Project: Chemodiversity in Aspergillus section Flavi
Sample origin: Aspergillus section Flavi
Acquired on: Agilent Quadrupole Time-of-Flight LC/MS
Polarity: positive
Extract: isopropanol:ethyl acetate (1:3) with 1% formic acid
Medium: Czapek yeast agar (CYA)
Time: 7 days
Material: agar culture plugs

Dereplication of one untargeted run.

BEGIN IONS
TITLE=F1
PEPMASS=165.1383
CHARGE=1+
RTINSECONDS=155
41.0375 47 C3H5+
54.0333 94 C3H4N+
64.9690 48
65.0386 63 C5H5+
67.0410 100
80.0498 88 C5H6N+
81.0572 73
82.0655 91 C5H8N+
107.0600 94 C6H7N2+
135.0914 97 C8H11N2+
END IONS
C10H17N2+; most likely C10H16N2 as [M+H]+. No structure assigned.
Structure candidates for C10H16N2 [M+H]+, most likely first: 2,5-Diethyl-3,6-dimethylpyrazine, CCc1nc(C)c(CC)nc1C, p=0.08; 2,5-Diisopropyl-pyrazine, CC(C)c1cnc(C(C)C)cn1, p=0.08; 2,6-Diethyl-3,5-dimethylpyrazine, CCc1nc(CC)c(C)nc1C, p=0.05; 2-Butyl-3,5-dimethylpyrazine, CCCCc1ncc(C)nc1C, p=0.04; 2,3-Diethyl-5,6-dimethylpyrazine, CCc1nc(C)c(C)nc1CC, p=0.04; none of these, p=0.71

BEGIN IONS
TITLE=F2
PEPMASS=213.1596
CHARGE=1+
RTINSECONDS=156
41.0379 45 C3H5+
55.0537 64 C4H7+
69.0702 40 C5H9+
77.0378 51 C6H5+
80.0498 88 C5H6N+
81.0570 100
82.0646 38 C5H8N+
94.0643 42 C6H8N+
95.0602 37 C5H7N2+
162.1132 44
END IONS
C11H21N2O2+; most likely C11H20N2O2 as [M+H]+. No structure assigned.

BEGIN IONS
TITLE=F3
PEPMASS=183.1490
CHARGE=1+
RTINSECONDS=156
55.0539 27 C4H7+
67.0414 37
68.0485 32 C4H6N+
80.0488 51 C5H6N+
81.0433 25
82.0649 59 C5H8N+
107.0586 31
122.0834 100 C7H10N2+•
135.0911 49 C8H11N2+
149.1069 32 C9H13N2+
END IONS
C10H19N2O+; most likely C10H18N2O as [M+H]+. No structure assigned.
